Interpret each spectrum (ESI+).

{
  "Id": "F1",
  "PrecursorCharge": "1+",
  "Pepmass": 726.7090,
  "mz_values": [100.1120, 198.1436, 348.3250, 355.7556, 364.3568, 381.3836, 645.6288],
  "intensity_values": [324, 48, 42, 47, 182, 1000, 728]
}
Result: Ion formula C44H92N3O4+; adduct and structure open. Another ion of the same compound would help confirm this. Estimated probability 0.94. Observed at 914 s.
Peak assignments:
- 645.6288 C42H81N2O2+ loss of C2H11NO2
- 381.3836 C24H49N2O+
- 364.3568 C24H46NO+
- 348.3250 C23H42NO+
- 100.1120 C6H14N+

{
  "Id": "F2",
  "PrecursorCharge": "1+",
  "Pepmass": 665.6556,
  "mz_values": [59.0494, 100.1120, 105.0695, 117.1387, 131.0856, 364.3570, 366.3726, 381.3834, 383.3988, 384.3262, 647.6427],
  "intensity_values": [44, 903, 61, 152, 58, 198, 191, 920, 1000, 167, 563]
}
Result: C42H85N2O3+; most likely C42H84N2O3 as [M+H]+. No structure assigned. Likely class: Fatty Acyls. Estimated probability 0.99. Observed at 925 s.
Ranked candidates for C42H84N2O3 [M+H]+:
- CCCCCCCCCCCCCCCCCC(=O)NCCCCCCNC(=O)CCCCCCCCCCC(O)CCCCCC (in silico) (0.18)
- CCCCCCCCCCCCCCCCCC(=O)NCCCCCCNC(=O)CC(O)CCCCCCCCCCCCCCC (in silico) (0.03)
- not listed (0.79)
Peak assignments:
- 647.6427 C42H83N2O2+ loss of H2O
- 383.3988 C24H51N2O+
- 381.3834 C24H49N2O+
- 366.3726 C24H48NO+
- 364.3570 C24H46NO+
- 131.0856 C10H11+
- 117.1387 C6H17N2+
- 105.0695 C8H9+
- 100.1120 C6H14N+
- 59.0494 C3H7O+

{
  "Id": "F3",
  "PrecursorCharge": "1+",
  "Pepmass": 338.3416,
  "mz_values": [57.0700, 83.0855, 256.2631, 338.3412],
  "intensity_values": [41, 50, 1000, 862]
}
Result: Ion formula C22H44NO+; adduct and structure open. Estimated probability 1.00. Observed at 915 s.
Peak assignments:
- 338.3412 C22H44NO+ (precursor)
- 256.2631 C16H34NO+ loss of C6H10
- 83.0855 C6H11+
- 57.0700 C4H9+

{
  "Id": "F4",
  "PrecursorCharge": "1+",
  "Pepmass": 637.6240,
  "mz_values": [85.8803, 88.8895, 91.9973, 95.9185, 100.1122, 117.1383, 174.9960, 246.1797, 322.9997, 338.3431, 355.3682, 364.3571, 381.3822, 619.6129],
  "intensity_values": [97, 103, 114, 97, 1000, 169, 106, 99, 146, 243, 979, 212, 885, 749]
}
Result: C40H81N2O3+; most likely C40H80N2O3 as [M+H]+. No structure assigned. Likely class: Fatty Acyls. Estimated probability 0.97. Observed at 913 s.
Peak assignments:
- 619.6129 C40H79N2O2+ loss of H2O
- 381.3822 C24H49N2O+
- 364.3571 C24H46NO+
- 355.3682 C22H47N2O+
- 338.3431 C22H44NO+
- 117.1383 C6H17N2+
- 100.1122 C6H14N+

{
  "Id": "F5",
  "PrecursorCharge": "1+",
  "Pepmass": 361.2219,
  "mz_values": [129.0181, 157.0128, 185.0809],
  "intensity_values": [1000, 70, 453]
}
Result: Neutral formula C18H32O7 ([M+H]+); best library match Tributyl citrate, SMILES CCCCOC(=O)CC(O)(CC(=O)OCCCC)C(=O)OCCCC. Isomers are not excluded. Belongs to Organic acids and derivatives / Carboxylic acids and derivatives. Observed at 918 s.
Peak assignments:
- 185.0809 C9H13O4+
- 157.0128 C6H5O5+
- 129.0181 C5H5O4+

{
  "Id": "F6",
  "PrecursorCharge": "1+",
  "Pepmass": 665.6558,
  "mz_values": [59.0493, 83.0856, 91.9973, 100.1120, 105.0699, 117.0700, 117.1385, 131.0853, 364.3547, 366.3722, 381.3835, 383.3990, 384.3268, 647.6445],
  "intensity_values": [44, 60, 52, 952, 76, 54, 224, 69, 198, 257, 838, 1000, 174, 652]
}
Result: C42H85N2O3+; most likely C42H84N2O3 as [M+H]+. No structure assigned. Likely class: Fatty Acyls. Estimated probability 0.99. Observed at 918 s.
Ranked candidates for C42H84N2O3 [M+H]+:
- CCCCCCCCCCCCCCCCCC(=O)NCCCCCCNC(=O)CCCCCCCCCCC(O)CCCCCC (in silico) (0.18)
- CCCCCCCCCCCCCCCCCC(=O)NCCCCCCNC(=O)CC(O)CCCCCCCCCCCCCCC (in silico) (0.03)
- not listed (0.79)
Peak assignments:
- 647.6445 C42H83N2O2+ loss of H2O
- 383.3990 C24H51N2O+
- 381.3835 C24H49N2O+
- 366.3722 C24H48NO+
- 131.0853 C10H11+
- 117.1385 C6H17N2+
- 117.0700 C9H9+
- 105.0699 C8H9+
- 100.1120 C6H14N+
- 83.0856 C6H11+
- 59.0493 C3H7O+

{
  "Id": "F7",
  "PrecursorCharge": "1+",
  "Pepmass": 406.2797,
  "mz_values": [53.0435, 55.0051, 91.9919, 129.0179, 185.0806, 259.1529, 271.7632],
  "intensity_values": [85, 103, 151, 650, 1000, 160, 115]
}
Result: C20H40NO7+; most likely C20H36O7 as [M+NH4]+. No structure assigned. Likely class: Carboxylic acids and derivatives. Estimated probability 0.96. Observed at 908 s.
Ranked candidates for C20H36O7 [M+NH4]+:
- CCCCCCOC(=O)C(O)(CC(=O)OCCCC)CC(=O)OCCCC (0.28)
- CCCCCCOC(=O)CC(O)(CC(=O)OCCCC)C(=O)OCCCC (in silico) (0.15)
- tributyl 2-ethoxypropane-1,2,3-tricarboxylate, CCCCOC(=O)CC(CC(=O)OCCCC)(OCC)C(=O)OCCCC (0.04)
- not listed (0.53)
Peak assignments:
- 259.1529 C13H23O5+
- 185.0806 C9H13O4+
- 129.0179 C5H5O4+

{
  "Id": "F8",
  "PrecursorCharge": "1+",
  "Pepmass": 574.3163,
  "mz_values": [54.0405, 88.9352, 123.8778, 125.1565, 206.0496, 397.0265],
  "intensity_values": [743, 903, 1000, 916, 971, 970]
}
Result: No confident match or formula. Observed at 909 s.

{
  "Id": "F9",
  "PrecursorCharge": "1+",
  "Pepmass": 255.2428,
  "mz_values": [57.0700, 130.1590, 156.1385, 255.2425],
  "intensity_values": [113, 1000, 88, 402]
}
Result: C15H31N2O+; most likely C15H30N2O as [M+H]+. No structure assigned. Likely class: Organic carbonic acids and derivatives. Estimated probability 0.99. Observed at 923 s.
Ranked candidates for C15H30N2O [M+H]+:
- 1,1-dibutyl-3-cyclohexylurea, CCCCN(CCCC)C(=O)NC1CCCCC1 (0.32)
- 3-cyclohexyl-1,1-bis(2-methylpropyl)urea, CC(C)CN(CC(C)C)C(=O)NC1CCCCC1 (0.17)
- not listed (0.51)
Peak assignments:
- 255.2425 C15H31N2O+ (precursor)
- 156.1385 C9H18NO+ loss of C6H13N
- 130.1590 C8H20N+
- 57.0700 C4H9+

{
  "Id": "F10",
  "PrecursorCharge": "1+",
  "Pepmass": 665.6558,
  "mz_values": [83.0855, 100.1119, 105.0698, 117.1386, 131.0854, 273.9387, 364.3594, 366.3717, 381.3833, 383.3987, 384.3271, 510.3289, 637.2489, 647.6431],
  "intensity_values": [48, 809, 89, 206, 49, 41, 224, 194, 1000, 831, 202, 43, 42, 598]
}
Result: C42H85N2O3+; most likely C42H84N2O3 as [M+H]+. No structure assigned. Likely class: Fatty Acyls. Estimated probability 0.99. Observed at 911 s.
Ranked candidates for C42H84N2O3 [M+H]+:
- CCCCCCCCCCCCCCCCCC(=O)NCCCCCCNC(=O)CCCCCCCCCCC(O)CCCCCC (in silico) (0.18)
- CCCCCCCCCCCCCCCCCC(=O)NCCCCCCNC(=O)CC(O)CCCCCCCCCCCCCCC (in silico) (0.03)
- not listed (0.79)
Peak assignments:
- 647.6431 C42H83N2O2+ loss of H2O
- 383.3987 C24H51N2O+
- 381.3833 C24H49N2O+
- 366.3717 C24H48NO+
- 131.0854 C10H11+
- 117.1386 C6H17N2+
- 105.0698 C8H9+
- 100.1119 C6H14N+
- 83.0855 C6H11+

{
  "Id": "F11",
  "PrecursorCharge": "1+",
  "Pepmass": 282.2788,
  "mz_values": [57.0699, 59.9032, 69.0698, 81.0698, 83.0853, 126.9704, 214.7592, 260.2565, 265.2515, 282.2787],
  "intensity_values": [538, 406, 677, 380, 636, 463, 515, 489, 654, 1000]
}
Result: Ion formula C18H36NO+; adduct and structure open. Estimated probability 0.97. Observed at 911 s.
Peak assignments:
- 282.2787 C18H36NO+ (precursor)
- 265.2515 C18H33O+ loss of NH3
- 83.0853 C6H11+
- 81.0698 C6H9+
- 69.0698 C5H9+
- 57.0699 C4H9+

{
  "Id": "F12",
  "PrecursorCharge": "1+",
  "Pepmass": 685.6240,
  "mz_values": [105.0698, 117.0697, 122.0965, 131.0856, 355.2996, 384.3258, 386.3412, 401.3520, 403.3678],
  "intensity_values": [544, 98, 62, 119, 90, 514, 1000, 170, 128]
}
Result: Tentative composition C44H81N2O3+. Estimated probability 0.67. Observed at 915 s.
Ranked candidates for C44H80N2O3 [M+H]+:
- CCCCCCCCCCCCCCCCCC(=O)NCc1cccc(CNC(=O)CCCCCCCCCCC(O)CCCCCC)c1 (0.15)
- CCCCCCCCCCCCCCCCCC(=O)NCc1ccc(CNC(=O)CCCCCCCCCCC(O)CCCCCC)cc1 (in silico) (0.04)
- not listed (0.81)
Peak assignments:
- 403.3678 C26H47N2O+
- 401.3520 C26H45N2O+
- 386.3412 C26H44NO+
- 384.3258 C26H42NO+
- 355.2996 C25H39O+
- 131.0856 C10H11+
- 122.0965 C8H12N+
- 117.0697 C9H9+
- 105.0698 C8H9+

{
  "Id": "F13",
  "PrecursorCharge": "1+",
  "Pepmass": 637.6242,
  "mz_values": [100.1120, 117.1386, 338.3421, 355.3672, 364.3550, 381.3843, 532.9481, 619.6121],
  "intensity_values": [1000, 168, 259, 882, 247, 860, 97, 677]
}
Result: C40H81N2O3+; most likely C40H80N2O3 as [M+H]+. No structure assigned. Likely class: Fatty Acyls. Estimated probability 0.98. Observed at 920 s.
Peak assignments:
- 619.6121 C40H79N2O2+ loss of H2O
- 381.3843 C24H49N2O+
- 364.3550 C24H46NO+
- 355.3672 C22H47N2O+
- 338.3421 C22H44NO+
- 117.1386 C6H17N2+
- 100.1120 C6H14N+

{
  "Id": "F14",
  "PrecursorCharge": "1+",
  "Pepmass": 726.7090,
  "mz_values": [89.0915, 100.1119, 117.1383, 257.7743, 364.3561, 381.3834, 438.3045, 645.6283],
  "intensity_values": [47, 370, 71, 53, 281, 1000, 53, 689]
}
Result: Ion formula C44H92N3O4+; adduct and structure open. Another ion of the same compound would help confirm this. Estimated probability 0.91. Observed at 922 s.
Peak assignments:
- 645.6283 C42H81N2O2+ loss of C2H11NO2
- 381.3834 C24H49N2O+
- 364.3561 C24H46NO+
- 117.1383 C6H17N2+
- 100.1119 C6H14N+

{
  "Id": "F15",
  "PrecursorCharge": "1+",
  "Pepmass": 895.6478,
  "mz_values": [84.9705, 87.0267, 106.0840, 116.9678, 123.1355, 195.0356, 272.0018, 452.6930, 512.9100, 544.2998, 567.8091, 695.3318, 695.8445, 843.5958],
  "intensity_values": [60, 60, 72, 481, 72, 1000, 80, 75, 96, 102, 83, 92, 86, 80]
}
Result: Not annotated. Observed at 910 s.

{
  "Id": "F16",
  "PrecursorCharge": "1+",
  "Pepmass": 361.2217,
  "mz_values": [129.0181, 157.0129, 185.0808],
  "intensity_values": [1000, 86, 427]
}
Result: [M+H]+ of C18H32O7: Tributyl citrate, CCCCOC(=O)CC(O)(CC(=O)OCCCC)C(=O)OCCCC, or an isomer much like it. Likely class: Carboxylic acids and derivatives. Estimated probability 0.91. Observed at 910 s.
Ranked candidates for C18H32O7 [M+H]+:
- Tributyl citrate, CCCCOC(=O)CC(O)(CC(=O)OCCCC)C(=O)OCCCC (0.41)
- tris(2-methylpropyl) 2-hydroxypropane-1,2,3-tricarboxylate, CC(C)COC(=O)CC(O)(CC(=O)OCC(C)C)C(=O)OCC(C)C (0.05)
- not listed (0.54)
Peak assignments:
- 185.0808 C9H13O4+
- 157.0129 C6H5O5+
- 129.0181 C5H5O4+

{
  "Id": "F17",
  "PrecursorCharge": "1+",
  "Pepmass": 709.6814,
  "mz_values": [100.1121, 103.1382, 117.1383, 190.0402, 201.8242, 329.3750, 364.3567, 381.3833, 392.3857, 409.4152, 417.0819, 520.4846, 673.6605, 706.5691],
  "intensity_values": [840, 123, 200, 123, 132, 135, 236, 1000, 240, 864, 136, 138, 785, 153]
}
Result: C44H89N2O4+; most likely C44H88N2O4 as [M+H]+. No structure assigned. Likely class: Fatty Acyls. Estimated probability 0.96. Observed at 919 s.
Peak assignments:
- 673.6605 C44H85N2O2+ loss of 2 H2O
- 409.4152 C26H53N2O+
- 381.3833 C24H49N2O+
- 364.3567 C24H46NO+
- 117.1383 C6H17N2+
- 100.1121 C6H14N+

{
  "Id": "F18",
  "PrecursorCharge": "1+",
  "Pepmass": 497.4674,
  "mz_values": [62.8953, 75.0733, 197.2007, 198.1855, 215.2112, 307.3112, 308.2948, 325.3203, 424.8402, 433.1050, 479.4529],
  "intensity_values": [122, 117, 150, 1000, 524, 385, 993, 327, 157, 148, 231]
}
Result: C30H61N2O3+; most likely C30H60N2O3 as [M+H]+. No structure assigned. Likely class: Fatty Acyls. Estimated probability 0.97. Observed at 913 s.
Ranked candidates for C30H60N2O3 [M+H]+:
- N-[2-(decanoylamino)ethyl]-12-hydroxyoctadecanamide, CCCCCCCCCC(=O)NCCNC(=O)CCCCCCCCCCC(O)CCCCCC (0.48)
- not listed (0.52)
Peak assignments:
- 325.3203 C20H41N2O+
- 308.2948 C20H38NO+
- 307.3112 C20H39N2+
- 215.2112 C12H27N2O+
- 198.1855 C12H24NO+
- 197.2007 C12H25N2+

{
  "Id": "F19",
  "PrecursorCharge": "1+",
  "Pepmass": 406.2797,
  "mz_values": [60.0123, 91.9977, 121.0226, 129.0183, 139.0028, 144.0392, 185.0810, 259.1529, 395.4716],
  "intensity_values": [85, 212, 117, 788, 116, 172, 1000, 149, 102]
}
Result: Ion formula C20H40NO7+; adduct and structure open. Likely class: Carboxylic acids and derivatives. Estimated probability 1.00. Observed at 915 s.
Peak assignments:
- 259.1529 C13H23O5+
- 185.0810 C9H13O4+
- 129.0183 C5H5O4+

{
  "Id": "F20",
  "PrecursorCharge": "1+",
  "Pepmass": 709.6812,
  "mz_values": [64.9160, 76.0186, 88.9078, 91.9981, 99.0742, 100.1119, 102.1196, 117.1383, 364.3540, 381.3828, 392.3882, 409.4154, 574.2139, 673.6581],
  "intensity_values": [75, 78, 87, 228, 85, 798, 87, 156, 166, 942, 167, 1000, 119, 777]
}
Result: C44H89N2O4+; most likely C44H88N2O4 as [M+H]+. No structure assigned. Likely class: Fatty Acyls. Estimated probability 0.96. Observed at 912 s.
Peak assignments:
- 673.6581 C44H85N2O2+ loss of 2 H2O
- 409.4154 C26H53N2O+
- 392.3882 C26H50NO+
- 381.3828 C24H49N2O+
- 117.1383 C6H17N2+
- 100.1119 C6H14N+
- 91.9981 CH2NO4+

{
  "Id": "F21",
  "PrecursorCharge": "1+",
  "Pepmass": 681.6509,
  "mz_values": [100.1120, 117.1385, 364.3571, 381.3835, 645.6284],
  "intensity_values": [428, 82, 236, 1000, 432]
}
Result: Ion formula C42H85N2O4+; adduct and structure open. Likely class: Fatty Acyls. Estimated probability 1.00. Observed at 918 s.
Peak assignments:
- 645.6284 C42H81N2O2+ loss of 2 H2O
- 381.3835 C24H49N2O+
- 364.3571 C24H46NO+
- 117.1385 C6H17N2+
- 100.1120 C6H14N+

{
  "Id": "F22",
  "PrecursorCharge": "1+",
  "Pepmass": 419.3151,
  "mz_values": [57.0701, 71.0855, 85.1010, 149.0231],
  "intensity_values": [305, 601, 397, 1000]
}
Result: C26H43O4+ fits the precursor and fragments; [M+H]+ of C26H42O4. Structure not assigned. Observed at 911 s.
Peak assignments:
- 149.0231 C8H5O3+
- 85.1010 C6H13+
- 71.0855 C5H11+
- 57.0701 C4H9+

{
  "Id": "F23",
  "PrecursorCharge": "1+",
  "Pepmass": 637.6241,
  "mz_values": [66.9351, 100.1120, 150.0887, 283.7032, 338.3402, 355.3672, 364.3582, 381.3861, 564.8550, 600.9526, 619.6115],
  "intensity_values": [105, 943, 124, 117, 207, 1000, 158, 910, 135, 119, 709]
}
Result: C40H81N2O3+; most likely C40H80N2O3 as [M+H]+. No structure assigned. Likely class: Fatty Acyls. Estimated probability 0.97. Observed at 906 s.
Peak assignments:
- 619.6115 C40H79N2O2+ loss of H2O
- 364.3582 C24H46NO+
- 355.3672 C22H47N2O+
- 338.3402 C22H44NO+
- 100.1120 C6H14N+

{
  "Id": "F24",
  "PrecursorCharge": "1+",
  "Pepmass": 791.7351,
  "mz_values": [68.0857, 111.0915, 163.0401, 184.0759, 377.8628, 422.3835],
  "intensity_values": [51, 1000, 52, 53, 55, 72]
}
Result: Not annotated. Observed at 920 s.

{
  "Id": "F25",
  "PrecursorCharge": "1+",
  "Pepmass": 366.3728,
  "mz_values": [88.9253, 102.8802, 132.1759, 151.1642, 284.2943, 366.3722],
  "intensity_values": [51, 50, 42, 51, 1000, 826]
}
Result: Ion formula C24H48NO+; adduct and structure open. Estimated probability 0.97. Observed at 921 s.
Ranked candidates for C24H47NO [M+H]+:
- N-cyclohexyloctadecanamide, CCCCCCCCCCCCCCCCCC(=O)NC1CCCCC1 (0.12)
- N-(3-ethylcyclobutyl)octadecanamide, CCCCCCCCCCCCCCCCCC(=O)NC1CC(CC)C1 (0.04)
- not listed (0.84)
Peak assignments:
- 366.3722 C24H48NO+ (precursor)
- 284.2943 C18H38NO+ loss of C6H10

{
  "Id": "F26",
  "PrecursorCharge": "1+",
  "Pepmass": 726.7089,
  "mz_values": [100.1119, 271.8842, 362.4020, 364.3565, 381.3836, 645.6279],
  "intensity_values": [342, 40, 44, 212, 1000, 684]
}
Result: Ion formula C44H92N3O4+; adduct and structure open. Another ion of the same compound would help confirm this. Estimated probability 0.93. Observed at 907 s.
Peak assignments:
- 645.6279 C42H81N2O2+ loss of C2H11NO2
- 381.3836 C24H49N2O+
- 364.3565 C24H46NO+
- 100.1119 C6H14N+

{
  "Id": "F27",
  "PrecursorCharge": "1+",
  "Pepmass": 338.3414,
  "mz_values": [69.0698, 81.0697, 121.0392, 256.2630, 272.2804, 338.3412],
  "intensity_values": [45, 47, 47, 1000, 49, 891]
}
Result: Ion formula C22H44NO+; adduct and structure open. Estimated probability 0.94. Observed at 921 s.
Ranked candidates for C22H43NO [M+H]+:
- N-cyclohexylhexadecanamide, CCCCCCCCCCCCCCCC(=O)NC1CCCCC1 (0.22)
- not listed (0.78)
Peak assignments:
- 338.3412 C22H44NO+ (precursor)
- 256.2630 C16H34NO+ loss of C6H10
- 81.0697 C6H9+
- 69.0698 C5H9+

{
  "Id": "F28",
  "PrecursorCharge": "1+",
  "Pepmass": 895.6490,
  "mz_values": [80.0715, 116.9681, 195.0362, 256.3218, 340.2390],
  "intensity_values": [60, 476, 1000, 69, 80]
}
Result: Not annotated. Observed at 917 s.

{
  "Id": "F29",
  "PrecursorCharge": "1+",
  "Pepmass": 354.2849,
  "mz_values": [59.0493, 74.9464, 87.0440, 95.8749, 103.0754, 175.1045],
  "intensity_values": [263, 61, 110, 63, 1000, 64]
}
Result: C17H40NO6+; most likely C17H36O6 as [M+NH4]+. No structure assigned. Likely class: Organooxygen compounds. Estimated probability 0.92. Observed at 919 s.
Ranked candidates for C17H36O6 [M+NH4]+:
- CCCCOCCOCCOCOCCOCCOCCCC (0.24)
- not listed (0.76)
Peak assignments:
- 103.0754 C5H11O2+
- 87.0440 C4H7O2+
- 59.0493 C3H7O+

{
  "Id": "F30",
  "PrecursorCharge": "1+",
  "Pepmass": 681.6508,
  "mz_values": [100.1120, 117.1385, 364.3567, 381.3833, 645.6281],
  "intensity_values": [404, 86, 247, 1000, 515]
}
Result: Ion formula C42H85N2O4+; adduct and structure open. Likely class: Fatty Acyls. Estimated probability 1.00. Observed at 912 s.
Peak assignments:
- 645.6281 C42H81N2O2+ loss of 2 H2O
- 381.3833 C24H49N2O+
- 364.3567 C24H46NO+
- 117.1385 C6H17N2+
- 100.1120 C6H14N+

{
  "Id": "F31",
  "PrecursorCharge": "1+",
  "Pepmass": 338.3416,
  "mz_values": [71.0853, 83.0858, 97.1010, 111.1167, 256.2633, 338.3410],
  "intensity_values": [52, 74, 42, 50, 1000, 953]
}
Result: Ion formula C22H44NO+; adduct and structure open. Estimated probability 1.00. Observed at 908 s.
Peak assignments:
- 338.3410 C22H44NO+ (precursor)
- 256.2633 C16H34NO+ loss of C6H10
- 111.1167 C8H15+
- 97.1010 C7H13+
- 83.0858 C6H11+
- 71.0853 C5H11+

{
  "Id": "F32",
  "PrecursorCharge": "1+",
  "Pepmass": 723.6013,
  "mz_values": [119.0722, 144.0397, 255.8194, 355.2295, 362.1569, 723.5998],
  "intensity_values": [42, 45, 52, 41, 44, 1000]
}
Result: No annotation. Observed at 920 s.

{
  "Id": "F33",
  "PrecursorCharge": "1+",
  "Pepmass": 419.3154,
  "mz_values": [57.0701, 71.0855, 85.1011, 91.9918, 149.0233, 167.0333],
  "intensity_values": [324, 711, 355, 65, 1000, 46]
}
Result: Ion C26H43O4+; neutral C26H42O4, RDBE 6; structure open. Observed at 918 s.
Peak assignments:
- 167.0333 C8H7O4+
- 149.0233 C8H5O3+
- 85.1011 C6H13+
- 71.0855 C5H11+
- 57.0701 C4H9+

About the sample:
Sample origin: Homo sapiens
Acquired on: Thermo Q Exactive Orbitrap
Preparation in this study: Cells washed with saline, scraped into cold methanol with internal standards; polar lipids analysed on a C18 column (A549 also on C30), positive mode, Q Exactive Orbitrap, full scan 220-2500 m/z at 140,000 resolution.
Run details: genotype: wild type; method: reversed phase C30, positive mode; material: lung cancer cells; strain: A549; time: 24 hours
Dataset: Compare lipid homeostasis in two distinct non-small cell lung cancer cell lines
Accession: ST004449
